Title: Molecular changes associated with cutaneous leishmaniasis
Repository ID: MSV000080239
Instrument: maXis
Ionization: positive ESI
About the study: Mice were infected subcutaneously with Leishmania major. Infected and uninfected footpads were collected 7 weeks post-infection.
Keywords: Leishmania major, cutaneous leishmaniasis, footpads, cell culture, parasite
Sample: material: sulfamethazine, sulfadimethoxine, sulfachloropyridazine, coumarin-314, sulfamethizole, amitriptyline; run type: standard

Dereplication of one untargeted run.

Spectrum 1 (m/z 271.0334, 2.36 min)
Vs above 50% of base peak: 92.0524, 108.0472 | S 15-50%: 156.0139, 110.0621 [C6H8NO+] | M 4-15%: 80.0529, 116.0303, 271.0350 [C9H11N4O2S2+ precursor], 93.0558, 120.0582, 109.0504
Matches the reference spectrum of sulfamethizole. Formula C9H10N4O2S2, ion [M+H]+, structure Cc1nnc(NS(=O)(=O)c2ccc(N)cc2)s1.

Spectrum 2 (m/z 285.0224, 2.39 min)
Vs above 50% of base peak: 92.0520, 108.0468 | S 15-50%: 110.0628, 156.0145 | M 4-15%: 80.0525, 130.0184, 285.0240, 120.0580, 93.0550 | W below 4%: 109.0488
Putatively Sulfachloropyridazine (C10H9ClN4O2S, [M+H]+): Nc1ccc(S(=O)(=O)Nc2ccc(Cl)nn2)cc1. (Benzenoids > Benzene and substituted derivatives)

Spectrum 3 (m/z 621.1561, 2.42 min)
Vs above 50% of base peak: 156.0788, 311.0826, 108.0469 [C3H10NOS+] | S 15-50%: 92.0521 [C3H10NS+], 156.0147, 110.0623 | M 4-15%: 312.0862, 278.1949, 154.0622 [C6H8N3O2+], 245.1088
The ion is C24H29N8O8S2+. Class: Benzene and substituted derivatives. Confidence 0.99.

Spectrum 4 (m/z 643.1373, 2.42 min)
Vs above 50% of base peak: 333.0649 | S 15-50%: 284.0937, 108.0470 [C3H10NOS+], 334.0706 | M 4-15%: 311.0840, 92.0536 [C3H10NS+], 233.1311, 156.0134, 79.0590, 285.1021
The ion is C24H28N8NaO8S2+. This ion alone may not settle the call. Confidence 0.95.

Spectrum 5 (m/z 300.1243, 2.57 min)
Vs above 50% of base peak: 268.0983 [C16H14NO3+], 184.1140 [C13H14N+] | S 15-50%: 212.1086 [C14H14NO+] | M 4-15%: 269.0999, 286.1078 [C16H16NO4+], 185.1173, 240.1028 [C15H14NO2+], 156.0826 [C11H10N+] | W below 4%: 213.1122
C17H18NO4+; most likely C17H17NO4 as [M+H]+. No structure assigned. Class: Coumarins and derivatives. Confidence 0.96.
Chance of each structure for C17H17NO4 [M+H]+: COC(=O)c1cc2cc3c4c(c2oc1=O)CCCN4CCC3 (in silico): 20%; something else: 80%

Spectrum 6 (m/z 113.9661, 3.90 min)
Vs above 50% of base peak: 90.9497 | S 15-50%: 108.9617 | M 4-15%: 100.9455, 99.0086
Unassigned.

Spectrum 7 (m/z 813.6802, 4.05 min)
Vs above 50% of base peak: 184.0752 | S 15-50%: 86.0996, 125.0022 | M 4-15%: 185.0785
Lipid SM 42:2;O2 (C47H93N2O6P, [M+H]+); chains and positions are not fixed. Confidence 1.00.

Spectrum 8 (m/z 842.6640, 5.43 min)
Vs above 50% of base peak: 184.0755 | M 4-15%: 86.0996, 125.0015 [C2H6O4P+], 185.0796 | W below 4%: 81.0737
Lipid: PC 40:2 (C48H92NO8P, [M+H]+).

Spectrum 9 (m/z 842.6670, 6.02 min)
Vs above 50% of base peak: 184.0755 | M 4-15%: 86.0991, 125.0016 [C2H6O4P+], 185.0788 | W below 4%: 842.6683 [C48H93NO8P+ precursor]
Lipid: PC 40:2 (C48H92NO8P, [M+H]+).

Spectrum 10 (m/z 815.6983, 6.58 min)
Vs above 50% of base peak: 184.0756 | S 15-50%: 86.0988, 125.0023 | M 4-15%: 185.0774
Level 3: SM 42:1;O2 | C47H95N2O6P | [M+H]+.

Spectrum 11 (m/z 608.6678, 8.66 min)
Vs above 50% of base peak: 282.3181 [C19H40N+], 520.5814 [C36H74N+] | S 15-50%: 521.5884 | M 4-15%: 283.3229, 608.6720 [C41H86NO+ precursor], 270.3191 [C18H40N+], 254.2867 [C17H36N+], 454.4929, 492.5501 [C34H70N+], 522.5974 [C36H76N+]
The ion is C41H86NO+. Confidence 0.97.
